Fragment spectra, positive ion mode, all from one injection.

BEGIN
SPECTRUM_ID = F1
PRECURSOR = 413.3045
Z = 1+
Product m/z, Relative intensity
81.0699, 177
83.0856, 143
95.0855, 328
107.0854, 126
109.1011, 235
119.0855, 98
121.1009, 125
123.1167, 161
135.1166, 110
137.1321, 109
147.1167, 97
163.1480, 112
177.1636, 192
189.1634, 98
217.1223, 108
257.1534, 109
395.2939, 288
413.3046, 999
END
The ion is C27H41O3+. May be an in-source fragment. Confidence 1.00. It comes off at 8.1 min.
Peak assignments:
  413.3046 C27H41O3+ (precursor)
  395.2939 C27H39O2+
  257.1534 C17H21O2+
  217.1223 C14H17O2+
  189.1634 C14H21+
  177.1636 C13H21+
  163.1480 C12H19+
  147.1167 C11H15+
  137.1321 C10H17+
  119.0855 C9H11+
  109.1011 C8H13+
  107.0854 C8H11+
  95.0855 C7H11+
  83.0856 C6H11+
  81.0699 C6H9+

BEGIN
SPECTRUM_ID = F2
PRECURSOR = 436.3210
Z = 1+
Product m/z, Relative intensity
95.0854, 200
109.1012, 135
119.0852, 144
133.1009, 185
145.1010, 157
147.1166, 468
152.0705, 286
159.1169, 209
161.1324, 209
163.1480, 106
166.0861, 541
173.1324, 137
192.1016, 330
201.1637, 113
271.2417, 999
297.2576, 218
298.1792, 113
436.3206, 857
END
Formula C29H41NO2 ([M+H]+), rings plus double bonds: 10. No structure assigned. It comes off at 9.1 min.
Peak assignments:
  436.3206 C29H42NO2+ (precursor)
  298.1792 C19H24NO2+
  297.2576 C22H33+
  271.2417 C20H31+
  201.1637 C15H21+
  192.1016 C11H14NO2+
  173.1324 C13H17+
  166.0861 C9H12NO2+
  163.1480 C12H19+
  161.1324 C12H17+
  159.1169 C12H15+
  152.0705 C8H10NO2+
  147.1166 C11H15+
  145.1010 C11H13+
  119.0852 C9H11+
  109.1012 C8H13+
  95.0854 C7H11+

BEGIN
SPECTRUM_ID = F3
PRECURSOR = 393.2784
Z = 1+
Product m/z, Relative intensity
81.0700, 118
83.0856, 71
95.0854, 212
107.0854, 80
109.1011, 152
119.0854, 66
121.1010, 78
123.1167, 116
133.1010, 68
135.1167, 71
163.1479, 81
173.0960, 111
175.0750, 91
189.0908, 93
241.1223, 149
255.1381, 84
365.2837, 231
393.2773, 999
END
The ion is C27H37O2+. Confidence 0.93. It comes off at 8.0 min.
Peak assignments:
  393.2773 C27H37O2+ (precursor)
  365.2837 C26H37O+
  255.1381 C17H19O2+
  241.1223 C16H17O2+
  189.0908 C12H13O2+
  175.0750 C11H11O2+
  173.0960 C12H13O+
  163.1479 C12H19+
  119.0854 C9H11+
  109.1011 C8H13+
  107.0854 C8H11+
  95.0854 C7H11+
  83.0856 C6H11+
  81.0700 C6H9+

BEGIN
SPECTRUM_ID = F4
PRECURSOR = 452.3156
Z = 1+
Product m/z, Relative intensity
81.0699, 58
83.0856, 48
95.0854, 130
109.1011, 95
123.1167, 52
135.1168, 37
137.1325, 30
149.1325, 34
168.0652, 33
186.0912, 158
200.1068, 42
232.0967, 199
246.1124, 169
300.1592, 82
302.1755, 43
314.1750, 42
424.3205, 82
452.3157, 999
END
The ion is C29H42NO3+. Confidence 0.98. It comes off at 8.2 min.
Peak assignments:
  452.3157 C29H42NO3+ (precursor)
  424.3205 C28H42NO2+
  314.1750 C19H24NO3+
  302.1755 C18H24NO3+
  300.1592 C18H22NO3+
  246.1124 C14H16NO3+
  232.0967 C13H14NO3+
  200.1068 C13H14NO+
  186.0912 C12H12NO+
  168.0652 C8H10NO3+
  149.1325 C11H17+
  137.1325 C10H17+
  109.1011 C8H13+
  95.0854 C7H11+
  83.0856 C6H11+
  81.0699 C6H9+

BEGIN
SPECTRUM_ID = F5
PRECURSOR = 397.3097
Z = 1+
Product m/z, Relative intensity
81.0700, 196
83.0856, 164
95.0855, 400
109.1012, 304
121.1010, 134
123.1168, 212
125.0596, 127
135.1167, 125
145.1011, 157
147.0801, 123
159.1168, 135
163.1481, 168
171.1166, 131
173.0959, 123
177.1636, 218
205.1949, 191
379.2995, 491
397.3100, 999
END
The ion is C27H41O2+. Confidence 1.00. It comes off at 8.3 min.
Peak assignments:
  397.3100 C27H41O2+ (precursor)
  379.2995 C27H39O+
  205.1949 C15H25+
  177.1636 C13H21+
  173.0959 C12H13O+
  171.1166 C13H15+
  163.1481 C12H19+
  159.1168 C12H15+
  147.0801 C10H11O+
  145.1011 C11H13+
  125.0596 C7H9O2+
  109.1012 C8H13+
  95.0855 C7H11+
  83.0856 C6H11+
  81.0700 C6H9+

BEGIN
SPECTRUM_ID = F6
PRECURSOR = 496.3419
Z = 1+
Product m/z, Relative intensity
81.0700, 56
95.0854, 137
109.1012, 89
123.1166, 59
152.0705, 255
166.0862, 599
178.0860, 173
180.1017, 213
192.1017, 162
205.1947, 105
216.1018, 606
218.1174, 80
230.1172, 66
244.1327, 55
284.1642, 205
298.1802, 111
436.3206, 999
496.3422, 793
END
The ion is C31H46NO4+. Confidence 0.99. It comes off at 8.5 min.
Peak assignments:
  496.3422 C31H46NO4+ (precursor)
  436.3206 C29H42NO2+
  298.1802 C19H24NO2+
  284.1642 C18H22NO2+
  244.1327 C15H18NO2+
  230.1172 C14H16NO2+
  218.1174 C13H16NO2+
  216.1018 C13H14NO2+
  205.1947 C15H25+
  192.1017 C11H14NO2+
  180.1017 C10H14NO2+
  178.0860 C10H12NO2+
  166.0862 C9H12NO2+
  152.0705 C8H10NO2+
  109.1012 C8H13+
  95.0854 C7H11+
  81.0700 C6H9+

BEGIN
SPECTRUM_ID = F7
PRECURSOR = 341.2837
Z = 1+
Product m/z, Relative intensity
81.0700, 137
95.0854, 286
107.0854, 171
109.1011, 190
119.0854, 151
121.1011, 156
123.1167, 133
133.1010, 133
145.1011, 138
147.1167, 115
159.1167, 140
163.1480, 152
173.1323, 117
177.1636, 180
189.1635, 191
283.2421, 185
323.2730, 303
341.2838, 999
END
The ion is C24H37O+. Class: Steroids and steroid derivatives. Confidence 0.99. It comes off at 8.3 min.
Peak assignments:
  341.2838 C24H37O+ (precursor)
  323.2730 C24H35+
  283.2421 C21H31+
  189.1635 C14H21+
  177.1636 C13H21+
  173.1323 C13H17+
  163.1480 C12H19+
  159.1167 C12H15+
  147.1167 C11H15+
  145.1011 C11H13+
  119.0854 C9H11+
  109.1011 C8H13+
  107.0854 C8H11+
  95.0854 C7H11+
  81.0700 C6H9+

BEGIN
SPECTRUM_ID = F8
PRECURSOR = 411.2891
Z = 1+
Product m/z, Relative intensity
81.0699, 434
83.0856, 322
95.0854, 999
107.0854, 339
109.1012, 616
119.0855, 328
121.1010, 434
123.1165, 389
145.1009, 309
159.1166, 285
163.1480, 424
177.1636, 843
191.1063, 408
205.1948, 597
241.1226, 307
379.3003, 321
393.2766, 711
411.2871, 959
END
The ion is C27H39O3+. Confidence 1.00. It comes off at 8.1 min.
Peak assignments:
  411.2871 C27H39O3+ (precursor)
  241.1226 C16H17O2+
  205.1948 C15H25+
  191.1063 C12H15O2+
  177.1636 C13H21+
  163.1480 C12H19+
  159.1166 C12H15+
  145.1009 C11H13+
  119.0855 C9H11+
  109.1012 C8H13+
  107.0854 C8H11+
  95.0854 C7H11+
  83.0856 C6H11+
  81.0699 C6H9+

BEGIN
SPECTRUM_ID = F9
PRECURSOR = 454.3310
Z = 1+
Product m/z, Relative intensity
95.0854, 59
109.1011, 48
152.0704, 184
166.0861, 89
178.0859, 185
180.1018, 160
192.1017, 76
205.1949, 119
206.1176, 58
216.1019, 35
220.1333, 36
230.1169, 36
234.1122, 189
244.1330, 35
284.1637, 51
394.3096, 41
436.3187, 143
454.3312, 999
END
The ion is C29H44NO3+. Confidence 0.99. It comes off at 8.8 min.
Peak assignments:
  454.3312 C29H44NO3+ (precursor)
  436.3187 C29H42NO2+
  394.3096 C27H40NO+
  284.1637 C18H22NO2+
  244.1330 C15H18NO2+
  234.1122 C13H16NO3+
  230.1169 C14H16NO2+
  220.1333 C13H18NO2+
  216.1019 C13H14NO2+
  206.1176 C12H16NO2+
  205.1949 C15H25+
  192.1017 C11H14NO2+
  180.1018 C10H14NO2+
  178.0859 C10H12NO2+
  166.0861 C9H12NO2+
  152.0704 C8H10NO2+
  109.1011 C8H13+
  95.0854 C7H11+

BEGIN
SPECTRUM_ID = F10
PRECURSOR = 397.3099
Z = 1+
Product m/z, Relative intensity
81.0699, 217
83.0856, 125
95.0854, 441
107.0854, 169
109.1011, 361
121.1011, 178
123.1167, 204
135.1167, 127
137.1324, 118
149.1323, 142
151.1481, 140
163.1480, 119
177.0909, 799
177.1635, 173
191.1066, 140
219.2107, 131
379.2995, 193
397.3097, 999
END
The ion is C27H41O2+. Confidence 1.00. It comes off at 9.1 min.
Peak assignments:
  397.3097 C27H41O2+ (precursor)
  379.2995 C27H39O+
  219.2107 C16H27+
  191.1066 C12H15O2+
  177.1635 C13H21+
  177.0909 C11H13O2+
  163.1480 C12H19+
  151.1481 C11H19+
  149.1323 C11H17+
  137.1324 C10H17+
  109.1011 C8H13+
  107.0854 C8H11+
  95.0854 C7H11+
  83.0856 C6H11+
  81.0699 C6H9+

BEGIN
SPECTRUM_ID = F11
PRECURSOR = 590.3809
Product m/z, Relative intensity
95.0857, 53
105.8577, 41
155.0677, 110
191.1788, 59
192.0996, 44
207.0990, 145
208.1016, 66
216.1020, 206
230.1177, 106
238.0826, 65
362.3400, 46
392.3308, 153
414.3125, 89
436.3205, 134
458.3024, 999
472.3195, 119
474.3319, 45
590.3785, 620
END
No confident match or formula. It comes off at 8.9 min.

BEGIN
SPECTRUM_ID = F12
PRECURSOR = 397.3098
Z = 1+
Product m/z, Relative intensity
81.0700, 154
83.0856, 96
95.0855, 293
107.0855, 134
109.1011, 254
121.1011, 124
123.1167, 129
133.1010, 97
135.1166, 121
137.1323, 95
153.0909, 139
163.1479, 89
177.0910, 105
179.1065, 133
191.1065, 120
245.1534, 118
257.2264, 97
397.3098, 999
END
The ion is C27H41O2+. Confidence 0.98. It comes off at 8.7 min.
Peak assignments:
  397.3098 C27H41O2+ (precursor)
  257.2264 C19H29+
  245.1534 C16H21O2+
  191.1065 C12H15O2+
  179.1065 C11H15O2+
  177.0910 C11H13O2+
  163.1479 C12H19+
  153.0909 C9H13O2+
  137.1323 C10H17+
  109.1011 C8H13+
  107.0855 C8H11+
  95.0855 C7H11+
  83.0856 C6H11+
  81.0700 C6H9+

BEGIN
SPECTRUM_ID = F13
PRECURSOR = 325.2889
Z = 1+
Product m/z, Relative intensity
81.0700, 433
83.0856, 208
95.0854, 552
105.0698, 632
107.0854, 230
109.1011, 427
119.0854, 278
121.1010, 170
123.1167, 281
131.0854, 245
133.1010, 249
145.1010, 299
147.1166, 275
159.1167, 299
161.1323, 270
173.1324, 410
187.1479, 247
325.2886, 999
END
The ion is C24H37+. Confidence 0.94. It comes off at 8.3 min.
Peak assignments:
  325.2886 C24H37+ (precursor)
  187.1479 C14H19+
  173.1324 C13H17+
  161.1323 C12H17+
  159.1167 C12H15+
  147.1166 C11H15+
  145.1010 C11H13+
  131.0854 C10H11+
  119.0854 C9H11+
  109.1011 C8H13+
  107.0854 C8H11+
  105.0698 C8H9+
  95.0854 C7H11+
  83.0856 C6H11+
  81.0700 C6H9+

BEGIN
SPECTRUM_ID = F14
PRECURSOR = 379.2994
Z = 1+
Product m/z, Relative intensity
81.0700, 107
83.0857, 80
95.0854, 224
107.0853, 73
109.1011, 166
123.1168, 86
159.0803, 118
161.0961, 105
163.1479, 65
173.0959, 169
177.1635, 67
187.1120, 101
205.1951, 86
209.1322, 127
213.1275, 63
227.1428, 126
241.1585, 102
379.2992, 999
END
Tentative composition C27H39O+. Confidence 0.86. It comes off at 8.4 min.
Peak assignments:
  379.2992 C27H39O+ (precursor)
  241.1585 C17H21O+
  227.1428 C16H19O+
  213.1275 C15H17O+
  209.1322 C16H17+
  205.1951 C15H25+
  187.1120 C13H15O+
  177.1635 C13H21+
  173.0959 C12H13O+
  163.1479 C12H19+
  161.0961 C11H13O+
  159.0803 C11H11O+
  109.1011 C8H13+
  107.0853 C8H11+
  95.0854 C7H11+
  83.0857 C6H11+
  81.0700 C6H9+

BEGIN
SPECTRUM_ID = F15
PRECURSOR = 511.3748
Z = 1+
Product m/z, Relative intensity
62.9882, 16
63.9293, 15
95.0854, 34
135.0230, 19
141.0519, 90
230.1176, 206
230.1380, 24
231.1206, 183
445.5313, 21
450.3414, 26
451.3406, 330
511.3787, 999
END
Not annotated. It comes off at 9.1 min.

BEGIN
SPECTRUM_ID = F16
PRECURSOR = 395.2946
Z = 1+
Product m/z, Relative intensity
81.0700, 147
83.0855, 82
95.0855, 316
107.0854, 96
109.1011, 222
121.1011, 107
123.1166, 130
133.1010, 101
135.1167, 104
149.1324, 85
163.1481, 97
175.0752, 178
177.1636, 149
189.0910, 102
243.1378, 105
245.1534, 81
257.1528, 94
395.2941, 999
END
The ion is C27H39O2+. Confidence 1.00. It comes off at 8.5 min.
Peak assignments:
  395.2941 C27H39O2+ (precursor)
  257.1528 C17H21O2+
  245.1534 C16H21O2+
  243.1378 C16H19O2+
  189.0910 C12H13O2+
  177.1636 C13H21+
  175.0752 C11H11O2+
  163.1481 C12H19+
  149.1324 C11H17+
  109.1011 C8H13+
  107.0854 C8H11+
  95.0855 C7H11+
  83.0855 C6H11+
  81.0700 C6H9+

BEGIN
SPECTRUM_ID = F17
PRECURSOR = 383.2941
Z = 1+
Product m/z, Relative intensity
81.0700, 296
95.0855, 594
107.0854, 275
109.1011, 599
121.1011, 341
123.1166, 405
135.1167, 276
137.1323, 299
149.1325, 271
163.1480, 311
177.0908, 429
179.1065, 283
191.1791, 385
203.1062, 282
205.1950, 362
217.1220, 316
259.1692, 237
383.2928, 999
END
The ion is C26H39O2+. Confidence 1.00. It comes off at 8.4 min.
Peak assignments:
  383.2928 C26H39O2+ (precursor)
  259.1692 C17H23O2+
  217.1220 C14H17O2+
  205.1950 C15H25+
  203.1062 C13H15O2+
  191.1791 C14H23+
  179.1065 C11H15O2+
  177.0908 C11H13O2+
  163.1480 C12H19+
  149.1325 C11H17+
  137.1323 C10H17+
  109.1011 C8H13+
  107.0854 C8H11+
  95.0855 C7H11+
  81.0700 C6H9+

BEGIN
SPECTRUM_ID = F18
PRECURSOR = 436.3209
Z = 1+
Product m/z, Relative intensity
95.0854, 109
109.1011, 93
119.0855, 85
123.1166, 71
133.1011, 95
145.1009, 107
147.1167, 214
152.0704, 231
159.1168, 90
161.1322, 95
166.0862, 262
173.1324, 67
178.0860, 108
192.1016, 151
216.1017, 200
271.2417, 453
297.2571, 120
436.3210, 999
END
Tentative composition C29H42NO2+. Another ion of the same compound would help confirm this. Confidence 0.85. It comes off at 8.3 min.
Peak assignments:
  436.3210 C29H42NO2+ (precursor)
  297.2571 C22H33+
  271.2417 C20H31+
  216.1017 C13H14NO2+
  192.1016 C11H14NO2+
  178.0860 C10H12NO2+
  173.1324 C13H17+
  166.0862 C9H12NO2+
  161.1322 C12H17+
  159.1168 C12H15+
  152.0704 C8H10NO2+
  147.1167 C11H15+
  145.1009 C11H13+
  119.0855 C9H11+
  109.1011 C8H13+
  95.0854 C7H11+

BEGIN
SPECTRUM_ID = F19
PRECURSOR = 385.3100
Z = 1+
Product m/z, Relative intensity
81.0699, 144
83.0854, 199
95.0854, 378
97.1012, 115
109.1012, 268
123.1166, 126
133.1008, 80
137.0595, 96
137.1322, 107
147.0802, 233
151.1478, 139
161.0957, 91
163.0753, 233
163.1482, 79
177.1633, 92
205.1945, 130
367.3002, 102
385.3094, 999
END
The ion is C26H41O2+. Confidence 1.00. It comes off at 8.8 min.
Peak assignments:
  385.3094 C26H41O2+ (precursor)
  367.3002 C26H39O+
  205.1945 C15H25+
  177.1633 C13H21+
  163.1482 C12H19+
  163.0753 C10H11O2+
  161.0957 C11H13O+
  151.1478 C11H19+
  147.0802 C10H11O+
  137.1322 C10H17+
  137.0595 C8H9O2+
  109.1012 C8H13+
  97.1012 C7H13+
  95.0854 C7H11+
  83.0854 C6H11+
  81.0699 C6H9+

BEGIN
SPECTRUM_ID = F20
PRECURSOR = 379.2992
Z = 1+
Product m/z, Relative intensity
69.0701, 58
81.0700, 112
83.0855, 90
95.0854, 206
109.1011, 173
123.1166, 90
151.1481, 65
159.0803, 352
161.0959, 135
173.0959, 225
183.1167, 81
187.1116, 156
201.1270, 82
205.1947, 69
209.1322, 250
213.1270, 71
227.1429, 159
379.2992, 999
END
Tentative composition C27H39O+. Confidence 0.79. It comes off at 8.0 min.
Peak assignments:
  379.2992 C27H39O+ (precursor)
  227.1429 C16H19O+
  213.1270 C15H17O+
  209.1322 C16H17+
  205.1947 C15H25+
  201.1270 C14H17O+
  187.1116 C13H15O+
  183.1167 C14H15+
  173.0959 C12H13O+
  161.0959 C11H13O+
  159.0803 C11H11O+
  151.1481 C11H19+
  109.1011 C8H13+
  95.0854 C7H11+
  83.0855 C6H11+
  81.0700 C6H9+
  69.0701 C5H9+

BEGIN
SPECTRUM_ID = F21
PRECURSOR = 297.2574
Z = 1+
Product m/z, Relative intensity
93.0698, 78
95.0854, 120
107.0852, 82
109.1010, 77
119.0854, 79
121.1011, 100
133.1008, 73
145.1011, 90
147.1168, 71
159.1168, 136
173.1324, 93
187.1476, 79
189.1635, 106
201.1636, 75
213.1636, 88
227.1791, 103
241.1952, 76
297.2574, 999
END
The ion is C22H33+. Confidence 0.92. It comes off at 8.8 min.
Peak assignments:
  297.2574 C22H33+ (precursor)
  241.1952 C18H25+
  227.1791 C17H23+
  213.1636 C16H21+
  201.1636 C15H21+
  189.1635 C14H21+
  187.1476 C14H19+
  173.1324 C13H17+
  159.1168 C12H15+
  147.1168 C11H15+
  145.1011 C11H13+
  119.0854 C9H11+
  109.1010 C8H13+
  107.0852 C8H11+
  95.0854 C7H11+
  93.0698 C7H9+

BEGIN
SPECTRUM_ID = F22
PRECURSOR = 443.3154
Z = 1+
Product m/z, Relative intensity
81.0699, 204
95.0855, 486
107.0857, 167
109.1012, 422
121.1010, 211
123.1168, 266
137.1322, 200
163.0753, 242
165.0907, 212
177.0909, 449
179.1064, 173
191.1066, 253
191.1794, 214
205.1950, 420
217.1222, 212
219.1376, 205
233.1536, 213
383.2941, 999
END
The ion is C28H43O4+. Class: Prenol lipids. Confidence 1.00. It comes off at 8.3 min.
Peak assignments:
  383.2941 C26H39O2+
  233.1536 C15H21O2+
  219.1376 C14H19O2+
  217.1222 C14H17O2+
  205.1950 C15H25+
  191.1794 C14H23+
  191.1066 C12H15O2+
  179.1064 C11H15O2+
  177.0909 C11H13O2+
  165.0907 C10H13O2+
  163.0753 C10H11O2+
  137.1322 C10H17+
  109.1012 C8H13+
  107.0857 C8H11+
  95.0855 C7H11+
  81.0699 C6H9+

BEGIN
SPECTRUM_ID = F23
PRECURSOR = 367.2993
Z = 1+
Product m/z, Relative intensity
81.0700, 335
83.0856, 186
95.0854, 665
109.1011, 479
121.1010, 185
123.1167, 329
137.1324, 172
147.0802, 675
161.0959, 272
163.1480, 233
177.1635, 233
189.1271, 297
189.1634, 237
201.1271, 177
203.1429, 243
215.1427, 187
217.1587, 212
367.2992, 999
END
The ion is C26H39O+. Confidence 0.92. It comes off at 8.5 min.
Peak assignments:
  367.2992 C26H39O+ (precursor)
  217.1587 C15H21O+
  215.1427 C15H19O+
  203.1429 C14H19O+
  201.1271 C14H17O+
  189.1634 C14H21+
  189.1271 C13H17O+
  177.1635 C13H21+
  163.1480 C12H19+
  161.0959 C11H13O+
  147.0802 C10H11O+
  137.1324 C10H17+
  109.1011 C8H13+
  95.0854 C7H11+
  83.0856 C6H11+
  81.0700 C6H9+

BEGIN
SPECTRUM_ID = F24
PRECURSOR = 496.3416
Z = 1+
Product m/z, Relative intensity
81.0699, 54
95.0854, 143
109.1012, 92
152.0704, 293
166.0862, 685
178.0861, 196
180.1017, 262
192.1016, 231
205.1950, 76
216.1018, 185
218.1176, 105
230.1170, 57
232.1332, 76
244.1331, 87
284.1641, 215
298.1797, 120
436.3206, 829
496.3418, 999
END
The ion is C31H46NO4+. Confidence 0.99. It comes off at 8.9 min.
Peak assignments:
  496.3418 C31H46NO4+ (precursor)
  436.3206 C29H42NO2+
  298.1797 C19H24NO2+
  284.1641 C18H22NO2+
  244.1331 C15H18NO2+
  232.1332 C14H18NO2+
  230.1170 C14H16NO2+
  218.1176 C13H16NO2+
  216.1018 C13H14NO2+
  205.1950 C15H25+
  192.1016 C11H14NO2+
  180.1017 C10H14NO2+
  178.0861 C10H12NO2+
  166.0862 C9H12NO2+
  152.0704 C8H10NO2+
  109.1012 C8H13+
  95.0854 C7H11+
  81.0699 C6H9+

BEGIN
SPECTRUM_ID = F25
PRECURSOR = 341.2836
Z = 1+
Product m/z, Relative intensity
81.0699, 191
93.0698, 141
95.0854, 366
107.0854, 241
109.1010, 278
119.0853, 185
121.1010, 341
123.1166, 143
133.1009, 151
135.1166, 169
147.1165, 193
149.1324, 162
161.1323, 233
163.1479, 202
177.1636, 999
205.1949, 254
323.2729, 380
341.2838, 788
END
The ion is C24H37O+. Confidence 1.00. It comes off at 8.7 min.
Peak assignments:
  341.2838 C24H37O+ (precursor)
  323.2729 C24H35+
  205.1949 C15H25+
  177.1636 C13H21+
  163.1479 C12H19+
  161.1323 C12H17+
  149.1324 C11H17+
  147.1165 C11H15+
  119.0853 C9H11+
  109.1010 C8H13+
  107.0854 C8H11+
  95.0854 C7H11+
  93.0698 C7H9+
  81.0699 C6H9+

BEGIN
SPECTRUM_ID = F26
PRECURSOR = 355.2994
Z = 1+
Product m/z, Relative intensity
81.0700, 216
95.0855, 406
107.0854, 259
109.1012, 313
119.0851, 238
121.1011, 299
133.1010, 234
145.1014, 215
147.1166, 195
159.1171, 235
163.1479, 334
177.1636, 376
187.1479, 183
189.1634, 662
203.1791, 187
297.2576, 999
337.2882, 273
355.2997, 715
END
Tentative composition C25H39O+. Confidence 0.70. It comes off at 8.6 min.
Peak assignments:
  355.2997 C25H39O+ (precursor)
  337.2882 C25H37+
  297.2576 C22H33+
  203.1791 C15H23+
  189.1634 C14H21+
  187.1479 C14H19+
  177.1636 C13H21+
  163.1479 C12H19+
  159.1171 C12H15+
  147.1166 C11H15+
  145.1014 C11H13+
  119.0851 C9H11+
  109.1012 C8H13+
  107.0854 C8H11+
  95.0855 C7H11+
  81.0700 C6H9+

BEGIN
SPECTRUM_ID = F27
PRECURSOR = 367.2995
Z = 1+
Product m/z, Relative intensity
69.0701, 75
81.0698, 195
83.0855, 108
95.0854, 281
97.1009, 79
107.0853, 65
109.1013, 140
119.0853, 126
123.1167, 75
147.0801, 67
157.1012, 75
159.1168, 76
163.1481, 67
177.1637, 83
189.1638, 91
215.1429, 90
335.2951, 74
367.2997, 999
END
The ion is C26H39O+. Confidence 0.92. It comes off at 9.0 min.
Peak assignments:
  367.2997 C26H39O+ (precursor)
  215.1429 C15H19O+
  189.1638 C14H21+
  177.1637 C13H21+
  163.1481 C12H19+
  159.1168 C12H15+
  157.1012 C12H13+
  147.0801 C10H11O+
  119.0853 C9H11+
  109.1013 C8H13+
  107.0853 C8H11+
  97.1009 C7H13+
  95.0854 C7H11+
  83.0855 C6H11+
  81.0698 C6H9+
  69.0701 C5H9+

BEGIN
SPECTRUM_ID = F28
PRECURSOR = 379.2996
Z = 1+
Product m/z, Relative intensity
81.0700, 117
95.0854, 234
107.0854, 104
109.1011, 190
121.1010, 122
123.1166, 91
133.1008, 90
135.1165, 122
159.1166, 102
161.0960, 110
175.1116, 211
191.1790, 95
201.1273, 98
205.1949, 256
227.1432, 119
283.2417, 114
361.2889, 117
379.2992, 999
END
The ion is C27H39O+. Another ion of the same compound would help confirm this. Confidence 0.95. It comes off at 8.9 min.
Peak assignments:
  379.2992 C27H39O+ (precursor)
  361.2889 C27H37+
  283.2417 C21H31+
  227.1432 C16H19O+
  205.1949 C15H25+
  201.1273 C14H17O+
  191.1790 C14H23+
  175.1116 C12H15O+
  161.0960 C11H13O+
  159.1166 C12H15+
  109.1011 C8H13+
  107.0854 C8H11+
  95.0854 C7H11+
  81.0700 C6H9+

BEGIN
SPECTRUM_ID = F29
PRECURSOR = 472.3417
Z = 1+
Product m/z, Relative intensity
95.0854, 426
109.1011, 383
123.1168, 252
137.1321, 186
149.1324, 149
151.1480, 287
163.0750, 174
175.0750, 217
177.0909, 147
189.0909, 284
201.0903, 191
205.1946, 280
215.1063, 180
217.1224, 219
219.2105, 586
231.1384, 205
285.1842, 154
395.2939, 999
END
The ion is C29H46NO4+. Confidence 1.00. It comes off at 8.9 min.
Peak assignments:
  395.2939 C27H39O2+
  285.1842 C19H25O2+
  231.1384 C15H19O2+
  219.2105 C16H27+
  217.1224 C14H17O2+
  215.1063 C14H15O2+
  205.1946 C15H25+
  201.0903 C13H13O2+
  189.0909 C12H13O2+
  177.0909 C11H13O2+
  175.0750 C11H11O2+
  163.0750 C10H11O2+
  151.1480 C11H19+
  149.1324 C11H17+
  137.1321 C10H17+
  109.1011 C8H13+
  95.0854 C7H11+

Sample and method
Source given for the study: environmental samples
Instrument: Q Exactive
Method: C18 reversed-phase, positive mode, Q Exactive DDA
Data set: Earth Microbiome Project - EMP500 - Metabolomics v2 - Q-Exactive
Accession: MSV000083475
